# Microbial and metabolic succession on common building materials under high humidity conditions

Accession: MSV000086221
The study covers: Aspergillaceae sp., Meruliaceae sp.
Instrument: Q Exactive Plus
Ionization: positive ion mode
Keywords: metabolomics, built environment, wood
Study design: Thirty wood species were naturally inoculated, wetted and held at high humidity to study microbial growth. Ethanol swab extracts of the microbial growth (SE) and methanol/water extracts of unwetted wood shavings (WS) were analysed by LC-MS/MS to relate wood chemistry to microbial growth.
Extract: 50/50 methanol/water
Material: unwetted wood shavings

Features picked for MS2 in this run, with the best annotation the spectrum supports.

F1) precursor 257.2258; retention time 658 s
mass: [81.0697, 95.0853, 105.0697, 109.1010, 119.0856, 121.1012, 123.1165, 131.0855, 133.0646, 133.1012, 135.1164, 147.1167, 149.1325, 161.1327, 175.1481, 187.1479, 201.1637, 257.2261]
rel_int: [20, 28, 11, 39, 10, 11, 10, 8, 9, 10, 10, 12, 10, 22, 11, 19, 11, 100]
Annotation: The ion is C19H29+. Confidence 1.00.
Chance of each structure: Androstane-3,17-diol, CC12CCC3C(CCC4CC(O)CCC43C)C1CCC2O as [M+H-2H2O]+: 0.16 | CC12CCCC1C1CC=C3CC(O)CCC3(C)C1CC2 as [M+H-H2O]+: 0.09 | CC12CCCC=C1CCC1C2CCC2(C)C(O)CCC12 as [M+H-H2O]+: 0.09 | other: 0.66
Peak assignments: 81.0697: C6H9+ | 95.0853: C7H11+ | 105.0697: C8H9+ | 109.1010: C8H13+ | 119.0856: C9H11+ | 121.1012: C9H13+ | 123.1165: C9H15+ | 131.0855: C10H11+ | 133.1012: C10H13+ | 135.1164: C10H15+ | 147.1167: C11H15+ | 149.1325: C11H17+ | 161.1327: C12H17+ loss of C7H12 | 175.1481: C13H19+ loss of C6H10 | 187.1479: C14H19+ loss of C5H10 | 201.1637: C15H21+ loss of C4H8 | 257.2261: C19H29+ (precursor)

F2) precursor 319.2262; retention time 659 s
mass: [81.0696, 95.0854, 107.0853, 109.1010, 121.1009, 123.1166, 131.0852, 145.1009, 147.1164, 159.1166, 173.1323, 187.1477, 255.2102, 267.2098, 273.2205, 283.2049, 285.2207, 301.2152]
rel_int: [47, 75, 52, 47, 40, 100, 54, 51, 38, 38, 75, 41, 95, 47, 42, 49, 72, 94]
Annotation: The ion is C20H31O3+. Confidence 1.00.
Peak assignments: 81.0696: C6H9+ | 95.0854: C7H11+ | 107.0853: C8H11+ | 109.1010: C8H13+ | 121.1009: C9H13+ | 123.1166: C9H15+ | 131.0852: C10H11+ | 145.1009: C11H13+ | 147.1164: C11H15+ | 159.1166: C12H15+ | 173.1323: C13H17+ | 187.1477: C14H19+ | 255.2102: C19H27+ loss of CH2O2 + H2O | 273.2205: C19H29O+ loss of CH2O2 | 283.2049: C20H27O+ loss of 2 H2O | 301.2152: C20H29O2+ loss of H2O

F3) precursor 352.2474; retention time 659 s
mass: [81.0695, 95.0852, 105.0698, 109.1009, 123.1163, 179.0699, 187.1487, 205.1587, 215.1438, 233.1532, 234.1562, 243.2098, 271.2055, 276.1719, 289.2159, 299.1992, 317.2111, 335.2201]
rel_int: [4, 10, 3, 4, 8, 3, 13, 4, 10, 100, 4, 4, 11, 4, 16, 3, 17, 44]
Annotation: Ion C20H34NO4+, likely [M+NH4]+ of C20H30O4; structure open. Confidence 0.99.
Peak assignments: 95.0852: C7H11+ | 123.1163: C9H15+ | 187.1487: C14H19+ | 233.1532: C15H21O2+ | 243.2098: C18H27+ | 271.2055: C19H27O+ loss of CH7NO3 | 289.2159: C19H29O2+ loss of CH5NO2 | 317.2111: C20H29O3+ loss of H2O + NH3 | 335.2201: C20H31O4+ loss of NH3

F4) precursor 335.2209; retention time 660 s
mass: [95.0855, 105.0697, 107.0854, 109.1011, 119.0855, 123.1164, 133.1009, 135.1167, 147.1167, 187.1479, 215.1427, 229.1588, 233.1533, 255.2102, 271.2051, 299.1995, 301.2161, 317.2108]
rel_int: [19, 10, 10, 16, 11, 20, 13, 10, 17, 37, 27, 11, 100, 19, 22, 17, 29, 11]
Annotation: The ion is C20H31O4+. Confidence 1.00.
Peak assignments: 95.0855: C7H11+ | 105.0697: C8H9+ | 107.0854: C8H11+ | 109.1011: C8H13+ | 119.0855: C9H11+ | 123.1164: C9H15+ | 133.1009: C10H13+ | 135.1167: C10H15+ | 147.1167: C11H15+ | 187.1479: C14H19+ | 215.1427: C15H19O+ | 229.1588: C16H21O+ | 233.1533: C15H21O2+ | 255.2102: C19H27+ loss of CH4O4 | 271.2051: C19H27O+ loss of CH2O2 + H2O | 299.1995: C20H27O2+ loss of 2 H2O | 317.2108: C20H29O3+ loss of H2O

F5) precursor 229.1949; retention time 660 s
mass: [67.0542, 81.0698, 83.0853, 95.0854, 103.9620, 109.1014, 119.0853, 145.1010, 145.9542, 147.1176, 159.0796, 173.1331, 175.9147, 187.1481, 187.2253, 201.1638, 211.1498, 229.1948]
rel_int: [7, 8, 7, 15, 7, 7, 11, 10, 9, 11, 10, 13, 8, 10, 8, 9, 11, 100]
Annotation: The ion is C17H25+. Confidence 0.92.
Peak assignments: 67.0542: C5H7+ | 81.0698: C6H9+ | 83.0853: C6H11+ | 95.0854: C7H11+ | 109.1014: C8H13+ | 119.0853: C9H11+ | 145.1010: C11H13+ loss of C6H12 | 147.1176: C11H15+ loss of C6H10 | 173.1331: C13H17+ loss of C4H8 | 187.1481: C14H19+ loss of C3H6 | 201.1638: C15H21+ loss of C2H4 | 229.1948: C17H25+ (precursor)

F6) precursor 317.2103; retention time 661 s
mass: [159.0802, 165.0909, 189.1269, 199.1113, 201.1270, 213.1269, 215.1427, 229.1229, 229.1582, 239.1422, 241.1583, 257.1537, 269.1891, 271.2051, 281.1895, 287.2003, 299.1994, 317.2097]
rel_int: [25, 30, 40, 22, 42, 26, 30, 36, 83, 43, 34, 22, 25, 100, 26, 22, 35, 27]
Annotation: The ion is C20H29O3+. Confidence 1.00.
Peak assignments: 159.0802: C11H11O+ | 165.0909: C10H13O2+ | 189.1269: C13H17O+ | 199.1113: C14H15O+ | 201.1270: C14H17O+ | 213.1269: C15H17O+ | 215.1427: C15H19O+ | 229.1229: C15H17O2+ loss of C5H12O | 229.1582: C16H21O+ loss of C4H8O2 | 239.1422: C17H19O+ loss of C3H10O2 | 241.1583: C17H21O+ loss of C3H8O2 | 257.1537: C17H21O2+ loss of C3H8O | 269.1891: C19H25O+ loss of CH4O2 | 271.2051: C19H27O+ loss of CH2O2 | 281.1895: C20H25O+ loss of 2 H2O | 287.2003: C19H27O2+ loss of CH2O | 299.1994: C20H27O2+ loss of H2O | 317.2097: C20H29O3+ (precursor)

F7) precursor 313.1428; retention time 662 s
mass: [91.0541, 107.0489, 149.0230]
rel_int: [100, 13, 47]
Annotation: [M+H]+ of C19H20O4: Benzyl butyl phthalate, CCCCOC(=O)c1ccccc1C(=O)OCc1ccccc1, or an isomer much like it. Likely class: Benzene and substituted derivatives. Confidence 0.96.
Chance of each structure for C19H20O4 [M+H]+: Benzyl butyl phthalate, CCCCOC(=O)c1ccccc1C(=O)OCc1ccccc1: 0.47 | other: 0.53
Peak assignments: 91.0541: C7H7+ | 107.0489: C7H7O+ | 149.0230: C8H5O3+

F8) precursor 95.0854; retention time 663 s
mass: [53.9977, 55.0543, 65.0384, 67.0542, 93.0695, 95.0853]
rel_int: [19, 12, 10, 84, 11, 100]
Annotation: The ion is C7H11+. Confidence 0.99.
Peak assignments: 55.0543: C4H7+ loss of C3H4 | 65.0384: C5H5+ loss of C2H6 | 67.0542: C5H7+ loss of C2H4 | 95.0853: C7H11+ (precursor)

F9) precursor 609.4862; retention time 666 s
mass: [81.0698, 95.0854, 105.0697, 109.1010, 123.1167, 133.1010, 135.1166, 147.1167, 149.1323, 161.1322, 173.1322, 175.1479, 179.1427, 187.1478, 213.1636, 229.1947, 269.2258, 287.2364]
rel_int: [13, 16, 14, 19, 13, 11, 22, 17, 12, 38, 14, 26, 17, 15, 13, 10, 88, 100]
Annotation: The ion is C40H65O4+. Confidence 0.99.
Peak assignments: 81.0698: C6H9+ | 95.0854: C7H11+ | 105.0697: C8H9+ | 109.1010: C8H13+ | 123.1167: C9H15+ | 133.1010: C10H13+ | 135.1166: C10H15+ | 147.1167: C11H15+ | 149.1323: C11H17+ | 161.1322: C12H17+ | 173.1322: C13H17+ | 175.1479: C13H19+ | 179.1427: C12H19O+ | 187.1478: C14H19+ | 213.1636: C16H21+ | 229.1947: C17H25+ | 269.2258: C20H29+ | 287.2364: C20H31O+

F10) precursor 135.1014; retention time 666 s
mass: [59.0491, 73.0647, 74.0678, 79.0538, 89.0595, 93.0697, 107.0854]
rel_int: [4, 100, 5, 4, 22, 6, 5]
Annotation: The ion is C6H15O3+. Likely class: Organooxygen compounds. Confidence 1.00.
Peak assignments: 73.0647: C4H9O+ loss of C2H6O2 | 89.0595: C4H9O2+ loss of C2H6O

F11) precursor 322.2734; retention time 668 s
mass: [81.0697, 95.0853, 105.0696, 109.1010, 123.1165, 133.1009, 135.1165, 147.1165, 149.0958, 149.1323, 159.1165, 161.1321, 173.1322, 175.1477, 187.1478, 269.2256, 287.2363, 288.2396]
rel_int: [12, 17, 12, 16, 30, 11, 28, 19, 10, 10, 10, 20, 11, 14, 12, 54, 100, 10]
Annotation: Ion C20H36NO2+, likely [M+NH4]+ of C20H32O2; structure open. Confidence 0.99.
Peak assignments: 81.0697: C6H9+ | 95.0853: C7H11+ | 105.0696: C8H9+ | 109.1010: C8H13+ | 123.1165: C9H15+ | 133.1009: C10H13+ | 135.1165: C10H15+ | 147.1165: C11H15+ | 149.0958: C10H13O+ | 149.1323: C11H17+ | 159.1165: C12H15+ | 161.1321: C12H17+ | 173.1322: C13H17+ | 175.1477: C13H19+ | 269.2256: C20H29+ loss of 2 H2O + NH3 | 287.2363: C20H31O+ loss of H2O + NH3

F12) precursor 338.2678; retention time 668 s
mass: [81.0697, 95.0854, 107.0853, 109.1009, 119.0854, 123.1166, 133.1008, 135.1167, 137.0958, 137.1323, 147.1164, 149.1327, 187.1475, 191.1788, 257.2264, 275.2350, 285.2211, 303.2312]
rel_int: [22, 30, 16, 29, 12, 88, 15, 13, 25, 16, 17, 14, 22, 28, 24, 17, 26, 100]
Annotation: Ion C20H36NO3+, likely [M+NH4]+ of C20H32O3; structure open. Confidence 0.94.
Peak assignments: 81.0697: C6H9+ | 95.0854: C7H11+ | 107.0853: C8H11+ | 109.1009: C8H13+ | 119.0854: C9H11+ | 123.1166: C9H15+ | 133.1008: C10H13+ | 135.1167: C10H15+ | 137.0958: C9H13O+ | 137.1323: C10H17+ | 147.1164: C11H15+ | 149.1327: C11H17+ | 191.1788: C14H23+ | 257.2264: C19H29+ loss of CH7NO3 | 285.2211: C20H29O+ loss of 2 H2O + NH3 | 303.2312: C20H31O2+ loss of H2O + NH3

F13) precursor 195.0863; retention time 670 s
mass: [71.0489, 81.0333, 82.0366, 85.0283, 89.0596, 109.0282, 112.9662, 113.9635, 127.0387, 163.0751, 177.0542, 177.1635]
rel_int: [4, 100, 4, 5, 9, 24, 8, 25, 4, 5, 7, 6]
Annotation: Ion C7H15O6+, likely [M+H]+ of C7H14O6; structure open. Confidence 0.96.
Chance of each structure for C7H14O6 [M+H]+: Quebrachitol, COC1C(O)C(O)C(O)C(O)C1O: 0.20 | other: 0.80
Peak assignments: 71.0489: C4H7O+ | 81.0333: C5H5O+ | 85.0283: C4H5O2+ | 89.0596: C4H9O2+ | 109.0282: C6H5O2+ loss of CH10O4

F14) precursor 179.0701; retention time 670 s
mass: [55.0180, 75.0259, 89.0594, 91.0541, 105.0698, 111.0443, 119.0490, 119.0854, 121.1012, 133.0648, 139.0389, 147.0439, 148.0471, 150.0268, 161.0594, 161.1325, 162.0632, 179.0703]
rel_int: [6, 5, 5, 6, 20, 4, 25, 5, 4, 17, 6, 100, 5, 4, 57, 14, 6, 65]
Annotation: Putatively Coniferyl aldehyde (C10H10O3, [M+H]+): COc1cc(C=CC=O)ccc1O. Class: Phenols.
Peak assignments: 55.0180: C3H3O+ | 91.0541: C7H7+ benzyl/tropylium | 105.0698: C8H9+ loss of C2H2O3 | 119.0490: C8H7O+ loss of C2H4O2 | 133.0648: C9H9O+ loss of CH2O2 | 147.0439: C9H7O2+ coumaroyl acylium | 161.0594: C10H9O2+ loss of H2O | 179.0703: C10H11O3+ (precursor)

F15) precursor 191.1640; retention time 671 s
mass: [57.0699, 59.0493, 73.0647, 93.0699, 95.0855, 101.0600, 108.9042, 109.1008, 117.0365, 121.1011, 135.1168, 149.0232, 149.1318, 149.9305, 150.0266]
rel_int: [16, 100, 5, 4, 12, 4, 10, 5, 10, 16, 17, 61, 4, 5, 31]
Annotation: Ion C10H23O3+, likely [M+H]+ of C10H22O3; structure open. Likely class: Organooxygen compounds. Confidence 0.94.
Chance of each structure for C10H22O3 [M+H]+: 1-(1-butoxypropan-2-yloxy)propan-2-ol, CCCCOCC(C)OCC(C)O: 0.17 | 3-(3-butoxypropoxy)propan-1-ol, CCCCOCCCOCCCO (in silico): 0.03 | other: 0.80
Peak assignments: 57.0699: C4H9+ | 59.0493: C3H7O+ | 73.0647: C4H9O+ | 95.0855: C7H11+ loss of C3H12O3 | 101.0600: C5H9O2+ loss of C5H14O | 109.1008: C8H13+ loss of C2H10O3 | 121.1011: C9H13+ loss of CH10O3

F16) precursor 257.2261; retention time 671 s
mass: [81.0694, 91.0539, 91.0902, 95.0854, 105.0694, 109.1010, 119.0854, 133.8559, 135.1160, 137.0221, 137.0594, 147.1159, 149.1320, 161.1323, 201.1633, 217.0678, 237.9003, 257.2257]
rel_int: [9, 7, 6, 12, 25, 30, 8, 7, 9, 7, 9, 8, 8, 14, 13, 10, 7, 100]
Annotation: The ion is C19H29+. Confidence 0.97.
Peak assignments: 81.0694: C6H9+ | 91.0539: C7H7+ | 95.0854: C7H11+ | 105.0694: C8H9+ | 109.1010: C8H13+ | 119.0854: C9H11+ | 135.1160: C10H15+ | 147.1159: C11H15+ | 149.1320: C11H17+ | 161.1323: C12H17+ loss of C7H12 | 201.1633: C15H21+ loss of C4H8 | 257.2257: C19H29+ (precursor)

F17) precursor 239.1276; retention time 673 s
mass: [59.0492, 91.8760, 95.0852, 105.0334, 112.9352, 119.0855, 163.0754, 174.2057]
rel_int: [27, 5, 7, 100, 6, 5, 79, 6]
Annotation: Ion C13H19O4+, likely [M+H]+ of C13H18O4; structure open. Confidence 0.97.
Chance of each structure for C13H18O4 [M+H]+: 2-[2-(2-methoxyethoxy)ethoxy]-1-phenylethanone, COCCOCCOCC(=O)c1ccccc1: 0.14 | 1-(2-hydroxypropoxy)propan-2-yl benzoate, CC(O)COCC(C)OC(=O)c1ccccc1: 0.09 | other: 0.77
Peak assignments: 59.0492: C3H7O+ | 95.0852: C7H11+ | 105.0334: C7H5O+ | 119.0855: C9H11+ | 163.0754: C10H11O2+ loss of C3H8O2

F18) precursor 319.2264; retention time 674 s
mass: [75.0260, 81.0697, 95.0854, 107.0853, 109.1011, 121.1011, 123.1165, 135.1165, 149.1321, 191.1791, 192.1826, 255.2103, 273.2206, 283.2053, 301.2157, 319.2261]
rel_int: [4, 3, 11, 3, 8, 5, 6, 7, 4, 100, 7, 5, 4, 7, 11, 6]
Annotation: The ion is C20H31O3+. Confidence 1.00.
Peak assignments: 95.0854: C7H11+ | 109.1011: C8H13+ | 121.1011: C9H13+ | 123.1165: C9H15+ | 135.1165: C10H15+ | 149.1321: C11H17+ | 191.1791: C14H23+ | 255.2103: C19H27+ loss of CH2O2 + H2O | 283.2053: C20H27O+ loss of 2 H2O | 301.2157: C20H29O2+ loss of H2O | 319.2261: C20H31O3+ (precursor)

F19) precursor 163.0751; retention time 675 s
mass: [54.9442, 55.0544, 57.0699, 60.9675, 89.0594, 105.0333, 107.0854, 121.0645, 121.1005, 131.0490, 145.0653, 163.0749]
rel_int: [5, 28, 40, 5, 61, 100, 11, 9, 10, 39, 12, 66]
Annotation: The ion is C10H11O2+. May be an in-source fragment. Confidence 1.00.
Peak assignments: 55.0544: C4H7+ | 105.0333: C7H5O+ loss of C3H6O | 107.0854: C8H11+ loss of C2O2 | 121.0645: C8H9O+ loss of C2H2O | 131.0490: C9H7O+ loss of CH4O | 145.0653: C10H9O+ loss of H2O | 163.0749: C10H11O2+ (precursor)

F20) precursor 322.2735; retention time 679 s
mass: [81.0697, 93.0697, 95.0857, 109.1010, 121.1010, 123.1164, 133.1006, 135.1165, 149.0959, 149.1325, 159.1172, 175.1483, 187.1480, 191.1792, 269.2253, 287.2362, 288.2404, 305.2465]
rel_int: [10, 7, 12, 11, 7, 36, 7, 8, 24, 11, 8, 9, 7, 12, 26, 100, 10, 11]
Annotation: Ion C20H36NO2+, likely [M+NH4]+ of C20H32O2; structure open. Confidence 0.98.
Peak assignments: 81.0697: C6H9+ | 93.0697: C7H9+ | 95.0857: C7H11+ | 109.1010: C8H13+ | 121.1010: C9H13+ | 123.1164: C9H15+ | 133.1006: C10H13+ | 135.1165: C10H15+ | 149.0959: C10H13O+ | 149.1325: C11H17+ | 159.1172: C12H15+ | 175.1483: C13H19+ | 191.1792: C14H23+ | 269.2253: C20H29+ loss of 2 H2O + NH3 | 287.2362: C20H31O+ loss of H2O + NH3 | 305.2465: C20H33O2+ loss of NH3
